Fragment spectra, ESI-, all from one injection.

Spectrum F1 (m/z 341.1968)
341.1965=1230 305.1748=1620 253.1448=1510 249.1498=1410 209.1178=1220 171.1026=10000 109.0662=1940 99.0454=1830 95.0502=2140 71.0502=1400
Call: C18H29O6-; most likely C18H30O6 as [M-H]-. No structure assigned. CE 27.5.
Peak assignments: 71.0502 C4H7O- | 95.0502 C6H7O- | 99.0454 C5H7O2- | 109.0662 C7H9O- | 171.1026 C9H15O3- loss of C9H14O3 | 209.1178 C12H17O3- loss of C6H12O3 | 249.1498 C15H21O3- loss of C3H8O3 | 253.1448 C14H21O4- loss of C4H8O2 | 341.1965 C18H29O6- (precursor)

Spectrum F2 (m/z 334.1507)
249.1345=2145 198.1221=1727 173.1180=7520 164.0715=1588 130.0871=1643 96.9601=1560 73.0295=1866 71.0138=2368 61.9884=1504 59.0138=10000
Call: Ion formula C14H24NO8-; adduct and structure open. CE 27.5.
Peak assignments: 59.0138 C2H3O2- | 71.0138 C3H3O2- | 73.0295 C3H5O2- | 130.0871 C6H12NO2- | 164.0715 C9H10NO2- loss of C5H14O6 | 173.1180 C9H17O3- loss of C5H7NO5 | 249.1345 C11H21O6- loss of C3H3NO2

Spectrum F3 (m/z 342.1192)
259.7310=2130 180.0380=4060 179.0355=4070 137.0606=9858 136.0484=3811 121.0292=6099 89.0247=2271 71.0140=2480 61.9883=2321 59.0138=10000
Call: Formula only (level 4): ion C15H20NO8-; adduct uncertain. CE 27.5.
Peak assignments: 59.0138 C2H3O2- | 71.0140 C3H3O2- | 89.0247 C3H5O3- | 121.0292 C7H5O2- | 137.0606 C8H9O2- | 179.0355 C9H7O4- loss of C6H13NO4

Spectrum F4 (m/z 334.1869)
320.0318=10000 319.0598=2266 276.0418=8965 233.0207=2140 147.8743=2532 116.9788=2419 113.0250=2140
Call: No annotation. CE 27.5.

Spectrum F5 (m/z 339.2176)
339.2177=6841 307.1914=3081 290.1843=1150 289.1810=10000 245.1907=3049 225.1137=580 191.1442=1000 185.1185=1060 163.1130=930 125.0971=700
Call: C19H31O5-; most likely C19H32O5 as [M-H]-. No structure assigned. Likely class: Fatty Acyls. CE 27.5.
Peak assignments: 125.0971 C8H13O- | 163.1130 C11H15O- loss of C8H16O4 | 185.1185 C10H17O3- loss of C9H14O2 | 191.1442 C13H19O- loss of C6H12O4 | 225.1137 C12H17O4- loss of C7H14O | 245.1907 C17H25O- loss of C2H6O4 | 289.1810 C18H25O3- loss of CH6O2 | 307.1914 C18H27O4- loss of CH4O | 339.2177 C19H31O5- (precursor)
Structure candidates for C19H32O5 [M-H]-, most likely first: CCCCCC(C=CC1C(O)CC(=O)C1CCCCC(=O)O)OC 0.07 | CCC=CCC(O)C=CC(=O)C(CCCCCCCC(=O)O)OC (in silico) 0.03 | none of these 0.90

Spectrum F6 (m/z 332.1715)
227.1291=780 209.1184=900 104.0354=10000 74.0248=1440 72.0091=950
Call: Ion formula C15H26NO7-; adduct and structure open. CE 27.5.
Peak assignments: 72.0091 C2H2NO2- | 74.0248 C2H4NO2- | 104.0354 C3H6NO3- | 209.1184 C12H17O3- loss of C3H9NO4 | 227.1291 C12H19O4- loss of C3H7NO3

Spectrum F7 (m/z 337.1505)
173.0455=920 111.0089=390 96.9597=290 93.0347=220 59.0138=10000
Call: Ion formula C14H25O9-; adduct and structure open. CE 27.5.
Peak assignments: 59.0138 C2H3O2- | 173.0455 C7H9O5- loss of C7H16O4

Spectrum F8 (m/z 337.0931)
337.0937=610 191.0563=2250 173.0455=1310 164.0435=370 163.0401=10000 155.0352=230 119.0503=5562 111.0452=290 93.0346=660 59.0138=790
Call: Neutral formula C16H18O8 ([M-H]-); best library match 1,3,4-trihydroxy-5-[(E)-3-(4-hydroxyphenyl)prop-2-enoyl]oxycyclohexane-1-carboxylic acid, SMILES O=C(C=Cc1ccc(O)cc1)OC1CC(O)(C(=O)O)CC(O)C1O. Class: Organic oxygen compounds > Organooxygen compounds. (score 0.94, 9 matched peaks). CE 27.5.
Peak assignments: 93.0346 C6H5O- (piece *c1ccc(O)cc1) | 111.0452 C6H7O2- | 119.0503 C8H7O- (piece *C=Cc1ccc(O)cc1) | 155.0352 C7H7O4- loss of C9H10O4 | 163.0401 C9H7O3- coumarate | 173.0455 C7H9O5- (piece *C1CC(O)(C(=O)O)CC(O)C1O) | 191.0563 C7H11O6- quinate | 337.0937 C16H17O8- (precursor)

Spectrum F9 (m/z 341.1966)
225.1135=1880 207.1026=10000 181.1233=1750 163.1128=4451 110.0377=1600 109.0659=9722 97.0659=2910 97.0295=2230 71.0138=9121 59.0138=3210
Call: C18H29O6-; most likely C18H30O6 as [M-H]-. No structure assigned. CE 27.5.
Peak assignments: 59.0138 C2H3O2- | 71.0138 C3H3O2- | 97.0295 C5H5O2- | 97.0659 C6H9O- | 109.0659 C7H9O- | 110.0377 C6H6O2-• | 163.1128 C11H15O- loss of C7H14O5 | 181.1233 C11H17O2- loss of C7H12O4 | 207.1026 C12H15O3- loss of C6H14O3 | 225.1135 C12H17O4- loss of C6H12O2

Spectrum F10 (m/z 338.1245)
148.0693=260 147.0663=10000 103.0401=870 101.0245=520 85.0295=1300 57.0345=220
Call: Ion formula C16H20NO7-; adduct and structure open. CE 27.5.
Peak assignments: 85.0295 C4H5O2- | 101.0245 C4H5O3- | 103.0401 C4H7O3- | 147.0663 C6H11O4- loss of C10H9NO3

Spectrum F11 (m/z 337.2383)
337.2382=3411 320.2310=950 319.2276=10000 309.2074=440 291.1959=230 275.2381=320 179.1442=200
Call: Ion formula C20H33O4-; adduct and structure open. CE 27.5.
Peak assignments: 309.2074 C18H29O4- loss of C2H4 | 319.2276 C20H31O3- loss of H2O | 337.2382 C20H33O4- (precursor)

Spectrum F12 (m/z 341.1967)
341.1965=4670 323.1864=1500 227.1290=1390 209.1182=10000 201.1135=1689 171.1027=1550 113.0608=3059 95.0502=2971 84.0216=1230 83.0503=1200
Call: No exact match. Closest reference: a known compound, CCC(O)C=CC1OC(C(O)CCCCCCCC(=O)O)CC1O ([M-H]- 343.2126), shifted by -2.0157 (-H2). That gives C18H30O6 ([M-H]-). Treat the relationship as a lead only. CE 27.5.
Peak assignments: 83.0503 C5H7O- | 95.0502 C6H7O- | 113.0608 C6H9O2- | 171.1027 C9H15O3- loss of C9H14O3 | 201.1135 C10H17O4- loss of C8H12O2 | 209.1182 C12H17O3- loss of C6H12O3 | 227.1290 C12H19O4- loss of C6H10O2 | 323.1864 C18H27O5- loss of H2O | 341.1965 C18H29O6- (precursor)

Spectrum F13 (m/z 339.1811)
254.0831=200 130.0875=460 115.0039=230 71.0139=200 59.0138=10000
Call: C18H27O6-; most likely C18H28O6 as [M-H]-. No structure assigned. CE 27.5.
Peak assignments: 59.0138 C2H3O2-

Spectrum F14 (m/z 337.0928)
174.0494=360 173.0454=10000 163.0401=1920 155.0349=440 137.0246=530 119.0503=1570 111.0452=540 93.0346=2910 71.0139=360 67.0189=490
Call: [M-H]-, C16H18O8, O=C(C=Cc1ccc(O)cc1)OC1C(O)CC(O)(C(=O)O)CC1O, 4-P-Coumaroylquinic acid [level 2]. (Organooxygen compounds). CE 27.5.
Peak assignments: 67.0189 C4H3O- | 71.0139 C3H3O2- | 93.0346 C6H5O- (piece *c1ccc(O)cc1) | 111.0452 C6H7O2- | 119.0503 C8H7O- (piece *C=Cc1ccc(O)cc1) | 137.0246 C7H5O3- | 155.0349 C7H7O4- loss of C9H10O4 | 163.0401 C9H7O3- coumarate | 173.0454 C7H9O5- (piece *C1C(O)CC(O)(C(=O)O)CC1O)

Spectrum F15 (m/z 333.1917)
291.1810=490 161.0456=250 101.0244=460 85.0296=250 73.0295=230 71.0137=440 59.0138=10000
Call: Ion formula C16H29O7-; adduct and structure open. Likely class: Fatty Acyls. CE 27.5.
Peak assignments: 59.0138 C2H3O2- | 71.0137 C3H3O2- | 101.0244 C4H5O3- | 291.1810 C14H27O6- loss of C2H2O

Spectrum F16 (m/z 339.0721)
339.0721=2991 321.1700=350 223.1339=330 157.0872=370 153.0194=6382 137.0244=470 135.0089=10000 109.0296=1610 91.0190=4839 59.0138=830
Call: C15H15O9-; most likely C15H16O9 as [M-H]-. No structure assigned. CE 27.5.
Peak assignments: 59.0138 C2H3O2- | 109.0296 C6H5O2- | 137.0244 C7H5O3- | 153.0194 C7H5O4- loss of C8H10O5 | 339.0721 C15H15O9- (precursor)

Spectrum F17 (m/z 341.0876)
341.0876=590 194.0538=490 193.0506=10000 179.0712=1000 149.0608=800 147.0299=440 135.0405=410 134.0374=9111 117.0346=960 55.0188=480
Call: C15H17O9-; most likely C15H18O9 as [M-H]-. No structure assigned. Likely class: Cinnamic acids and derivatives. CE 27.5.
Peak assignments: 55.0188 C3H3O- | 117.0346 C8H5O- | 134.0374 C8H6O2-• | 147.0299 C5H7O5- loss of C10H10O4 | 149.0608 C9H9O2- loss of C6H8O7 | 179.0712 C10H11O3- loss of C5H6O6 | 193.0506 C10H9O4- loss of C5H8O5 | 341.0876 C15H17O9- (precursor)

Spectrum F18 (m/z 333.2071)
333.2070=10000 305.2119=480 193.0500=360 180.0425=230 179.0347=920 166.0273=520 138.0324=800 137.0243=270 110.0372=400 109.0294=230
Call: C20H29O4-; most likely C20H30O4 as [M-H]-. No structure assigned. Likely class: Organooxygen compounds. CE 27.5.
Peak assignments: 109.0294 C6H5O2- | 110.0372 C6H6O2-• | 137.0243 C7H5O3- loss of C13H24O | 138.0324 C7H6O3-• | 166.0273 C8H6O4-• | 179.0347 C9H7O4- loss of C11H22 | 180.0425 C9H8O4-• | 193.0500 C10H9O4- loss of C10H20 | 305.2119 C19H29O3- loss of CO | 333.2070 C20H29O4- (precursor)
Structure candidates for C20H30O4 [M-H]-, most likely first: CCCCC=CCCCCCCCC1=C(O)C(=O)C(C)=C(O)C1=O (in silico) 0.18 | CCCCC=CCCCCCCCC1=C(O)C(=O)C=C(OC)C1=O 0.06 | CCCCCCC=CCCCCCCC1=C(O)C(=O)C=C(O)C1=O 0.03 | none of these 0.73

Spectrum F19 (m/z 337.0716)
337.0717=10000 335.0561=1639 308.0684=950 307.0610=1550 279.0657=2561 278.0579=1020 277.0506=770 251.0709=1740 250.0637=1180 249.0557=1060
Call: Ion formula C19H13O6-; adduct and structure open. CE 27.5.
Peak assignments: 249.0557 C16H9O3- loss of C3H4O3 | 250.0637 C16H10O3-• | 251.0709 C16H11O3- loss of C3H2O3 | 277.0506 C17H9O4- loss of C2H4O2 | 278.0579 C17H10O4-• | 279.0657 C17H11O4- loss of C2H2O2 | 307.0610 C18H11O5- loss of CH2O | 337.0717 C19H13O6- (precursor)

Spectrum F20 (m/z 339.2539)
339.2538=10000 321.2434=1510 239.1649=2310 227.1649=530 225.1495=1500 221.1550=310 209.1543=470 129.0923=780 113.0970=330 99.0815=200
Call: Ion formula C20H35O4-; adduct and structure open. Likely class: Fatty Acyls. CE 27.5.
Peak assignments: 99.0815 C6H11O- | 113.0970 C7H13O- | 129.0923 C7H13O2- | 209.1543 C13H21O2- loss of C7H14O2 | 221.1550 C14H21O2- loss of C6H14O2 | 225.1495 C13H21O3- loss of C7H14O | 227.1649 C13H23O3- loss of C7H12O | 239.1649 C14H23O3- loss of C6H12O | 321.2434 C20H33O3- loss of H2O | 339.2538 C20H35O4- (precursor)

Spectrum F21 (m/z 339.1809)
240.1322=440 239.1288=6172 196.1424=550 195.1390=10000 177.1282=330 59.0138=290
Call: Ion formula C18H27O6-; adduct and structure open. CE 27.5.
Peak assignments: 195.1390 C12H19O2- loss of C6H8O4 | 239.1288 C13H19O4- loss of C5H8O2

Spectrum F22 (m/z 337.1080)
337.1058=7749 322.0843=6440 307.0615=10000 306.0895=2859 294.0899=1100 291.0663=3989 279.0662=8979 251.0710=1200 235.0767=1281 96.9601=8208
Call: No confident match or formula. CE 27.5.

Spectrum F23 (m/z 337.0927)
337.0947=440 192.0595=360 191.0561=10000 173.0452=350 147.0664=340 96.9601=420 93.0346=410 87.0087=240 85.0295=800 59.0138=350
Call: Tentative: 1,3,4-trihydroxy-5-[(E)-3-(4-hydroxyphenyl)prop-2-enoyl]oxycyclohexane-1-carboxylic acid (C16H18O8, [M-H]-), O=C(C=Cc1ccc(O)cc1)OC1CC(O)(C(=O)O)CC(O)C1O, or a close isomer. Compound class: Organooxygen compounds. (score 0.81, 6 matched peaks). CE 27.5.
Peak assignments: 93.0346 C6H5O- | 173.0452 C7H9O5- loss of C9H8O3 | 191.0561 C7H11O6- loss of C9H6O2 | 337.0947 C16H17O8- (precursor)

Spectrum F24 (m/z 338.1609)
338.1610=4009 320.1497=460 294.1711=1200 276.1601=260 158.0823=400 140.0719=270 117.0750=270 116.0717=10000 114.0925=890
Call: C17H24NO6-; most likely C17H25NO6 as [M-H]-. No structure assigned. Likely class: Carboxylic acids and derivatives. CE 27.5.
Peak assignments: 114.0925 C6H12NO- | 116.0717 C5H10NO2- | 158.0823 C7H12NO3- loss of C10H12O3 | 294.1711 C16H24NO4- loss of CO2 | 320.1497 C17H22NO5- loss of H2O | 338.1610 C17H24NO6- (precursor)
Structure candidates for C17H25NO6 [M-H]-, most likely first: CC(C)C(NC(=O)CC1CCC(=O)C1CC=CCC(=O)O)C(=O)O (in silico) 0.20 | none of these 0.80

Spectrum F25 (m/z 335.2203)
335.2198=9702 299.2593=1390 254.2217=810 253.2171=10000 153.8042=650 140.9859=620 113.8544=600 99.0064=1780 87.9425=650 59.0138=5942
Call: Unassigned. CE 27.5.

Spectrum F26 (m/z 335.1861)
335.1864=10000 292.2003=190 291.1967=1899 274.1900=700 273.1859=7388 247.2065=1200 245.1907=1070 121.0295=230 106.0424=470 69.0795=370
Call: C19H27O5-; most likely C19H28O5 as [M-H]-. No structure assigned. Likely class: Fatty Acyls. CE 27.5.
Peak assignments: 245.1907 C17H25O- loss of C2H2O4 | 247.2065 C17H27O- loss of C2O4 | 273.1859 C18H25O2- loss of CH2O3 | 291.1967 C18H27O3- loss of CO2 | 335.1864 C19H27O5- (precursor)
Structure candidates for C19H28O5 [M-H]-, most likely first: O=C(O)CCCCCCCCCCCc1cccc(O)c1C(=O)O (in silico) 0.13 | none of these 0.87

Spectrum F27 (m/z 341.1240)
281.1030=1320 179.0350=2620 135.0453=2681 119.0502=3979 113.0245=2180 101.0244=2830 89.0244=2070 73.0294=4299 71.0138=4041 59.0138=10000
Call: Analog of Hydroxytyrosol 1-O-glucoside (OCC1OC(OCCc2ccc(O)c(O)c2)C(O)C(O)C1O); mass difference +26.0157, +C2H2. So [M-H]- of C16H22O8. Treat the relationship as a lead only. CE 27.5.
Peak assignments: 59.0138 C2H3O2- | 71.0138 C3H3O2- | 73.0294 C3H5O2- | 89.0244 C3H5O3- | 101.0244 C4H5O3- | 113.0245 C5H5O3- | 135.0453 C8H7O2-

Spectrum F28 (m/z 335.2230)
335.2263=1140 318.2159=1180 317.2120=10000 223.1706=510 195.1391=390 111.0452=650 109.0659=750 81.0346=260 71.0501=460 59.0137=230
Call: C20H31O4-; most likely C20H32O4 as [M-H]-. No structure assigned. CE 27.5.
Peak assignments: 71.0501 C4H7O- | 109.0659 C7H9O- | 111.0452 C6H7O2- | 223.1706 C14H23O2- loss of C6H8O2 | 317.2120 C20H29O3- loss of H2O | 335.2263 C20H31O4- (precursor)

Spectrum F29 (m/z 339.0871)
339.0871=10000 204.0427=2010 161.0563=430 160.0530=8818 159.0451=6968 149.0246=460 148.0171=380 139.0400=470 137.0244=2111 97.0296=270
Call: C19H15O6-; most likely C19H16O6 as [M-H]-. No structure assigned. CE 27.5.
Peak assignments: 137.0244 C7H5O3- | 139.0400 C7H7O3- | 149.0246 C8H5O3- loss of C11H10O3 | 159.0451 C10H7O2- loss of C9H8O4 | 160.0530 C10H8O2-• | 204.0427 C11H8O4-• | 339.0871 C19H15O6- (precursor)
Structure candidates for C19H16O6 [M-H]-, most likely first: CC(=Cc1ccc2c(c1)OCO2)C(=O)OCc1ccc2c(c1)OCO2 0.08 | O=C(C=CC=Cc1ccc(O)c(O)c1)OCc1ccc2c(c1)OCO2 (in silico) 0.05 | O=C1OCC(Cc2ccc3c(c2)OCO3)C1=Cc1ccc(O)c(O)c1 0.04 | none of these 0.83

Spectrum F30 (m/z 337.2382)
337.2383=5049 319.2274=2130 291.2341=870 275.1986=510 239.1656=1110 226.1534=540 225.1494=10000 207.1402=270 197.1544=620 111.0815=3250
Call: Ion formula C20H33O4-; adduct and structure open. CE 27.5.
Peak assignments: 111.0815 C7H11O- | 197.1544 C12H21O2- loss of C8H12O2 | 225.1494 C13H21O3- loss of C7H12O | 239.1656 C14H23O3- loss of C6H10O | 291.2341 C19H31O2- loss of CH2O2 | 319.2274 C20H31O3- loss of H2O | 337.2383 C20H33O4- (precursor)

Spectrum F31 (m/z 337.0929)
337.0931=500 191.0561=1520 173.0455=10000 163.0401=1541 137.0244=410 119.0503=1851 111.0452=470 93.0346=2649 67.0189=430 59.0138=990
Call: C16H18O8, seen as [M-H]-. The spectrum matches 4-P-Coumaroylquinic acid, O=C(C=Cc1ccc(O)cc1)OC1C(O)CC(O)(C(=O)O)CC1O (MSI level 2). (Organooxygen compounds). CE 27.5.
Peak assignments: 59.0138 C2H3O2- acetate or sugar cross-ring ion | 67.0189 C4H3O- | 93.0346 C6H5O- (piece *c1ccc(O)cc1) | 111.0452 C6H7O2- | 119.0503 C8H7O- (piece *C=Cc1ccc(O)cc1) | 137.0244 C7H5O3- | 163.0401 C9H7O3- coumarate | 173.0455 C7H9O5- (piece *C1C(O)CC(O)(C(=O)O)CC1O) | 191.0561 C7H11O6- quinate | 337.0931 C16H17O8- (precursor)

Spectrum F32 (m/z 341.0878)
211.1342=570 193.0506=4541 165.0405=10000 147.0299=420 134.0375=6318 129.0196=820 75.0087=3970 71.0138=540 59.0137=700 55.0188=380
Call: C15H17O9-; most likely C15H18O9 as [M-H]-. No structure assigned. Likely class: Cinnamic acids and derivatives. CE 27.5.
Peak assignments: 59.0137 C2H3O2- | 71.0138 C3H3O2- | 75.0087 C2H3O3- | 129.0196 C5H5O4- | 134.0375 C8H6O2-• | 147.0299 C5H7O5- loss of C10H10O4 | 165.0405 C5H9O6- loss of C10H8O3 | 193.0506 C10H9O4- loss of C5H8O5

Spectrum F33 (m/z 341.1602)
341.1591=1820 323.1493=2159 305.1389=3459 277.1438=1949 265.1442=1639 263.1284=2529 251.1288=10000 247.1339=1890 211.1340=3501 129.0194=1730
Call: Ion formula C17H25O7-; adduct and structure open. CE 27.5.
Peak assignments: 129.0194 C5H5O4- | 211.1340 C12H19O3- loss of C5H6O4 | 247.1339 C15H19O3- loss of C2H6O4 | 251.1288 C14H19O4- loss of C3H6O3 | 263.1284 C15H19O4- loss of C2H6O3 | 265.1442 C15H21O4- loss of C2H4O3 | 305.1389 C17H21O5- loss of 2 H2O | 341.1591 C17H25O7- (precursor)

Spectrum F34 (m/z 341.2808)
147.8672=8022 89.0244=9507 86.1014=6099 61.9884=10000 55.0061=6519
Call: Unassigned. CE 27.5.

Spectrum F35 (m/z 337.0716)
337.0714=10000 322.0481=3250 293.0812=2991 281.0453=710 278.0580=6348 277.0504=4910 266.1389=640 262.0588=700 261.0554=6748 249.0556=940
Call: Ion formula C19H13O6-; adduct and structure open. CE 27.5.
Peak assignments: 249.0556 C16H9O3- loss of C3H4O3 | 261.0554 C17H9O3- loss of C2H4O3 | 277.0504 C17H9O4- loss of C2H4O2 | 278.0580 C17H10O4-• | 281.0453 C16H9O5- loss of C3H4O | 322.0481 C18H10O6-• | 337.0714 C19H13O6- (precursor)

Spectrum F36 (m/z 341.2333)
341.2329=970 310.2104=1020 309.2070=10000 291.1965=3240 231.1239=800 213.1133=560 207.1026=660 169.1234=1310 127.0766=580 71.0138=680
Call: C19H33O5-; most likely C19H34O5 as [M-H]-. No structure assigned. CE 27.5.
Peak assignments: 71.0138 C3H3O2- | 127.0766 C7H11O2- | 169.1234 C10H17O2- loss of C9H16O3 | 213.1133 C11H17O4- loss of C8H16O | 231.1239 C11H19O5- loss of C8H14 | 291.1965 C18H27O3- loss of CH6O2 | 309.2070 C18H29O4- loss of CH4O | 341.2329 C19H33O5- (precursor)
Structure candidates for C19H34O5 [M-H]-, most likely first: 13-Hydroxy-9-methoxy-10-oxo-11-octadecenoic acid, CCCCCC(O)C=CC(=O)C(CCCCCCCC(=O)O)OC 0.19 | 9-hydroxy-13-methoxy-12-oxooctadec-10-enoic acid, CCCCCC(OC)C(=O)C=CC(O)CCCCCCCC(=O)O 0.04 | none of these 0.77

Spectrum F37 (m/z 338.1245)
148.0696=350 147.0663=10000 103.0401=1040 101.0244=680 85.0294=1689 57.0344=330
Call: Ion formula C16H20NO7-; adduct and structure open. CE 27.5.
Peak assignments: 85.0294 C4H5O2- | 101.0244 C4H5O3- | 103.0401 C4H7O3- | 147.0663 C6H11O4- loss of C10H9NO3

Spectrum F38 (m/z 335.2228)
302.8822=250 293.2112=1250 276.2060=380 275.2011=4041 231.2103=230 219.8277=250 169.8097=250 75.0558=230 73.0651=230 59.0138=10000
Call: Ion formula C20H31O4-; adduct and structure open. CE 27.5.
Peak assignments: 59.0138 C2H3O2- | 275.2011 C18H27O2- loss of C2H4O2

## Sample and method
Source given for the study: Rostellularia procumbens
Mass spectrometer: Q Exactive
Title: Reference metabolome of Rostellularia procumbens, several tissues, redundant spectra removed
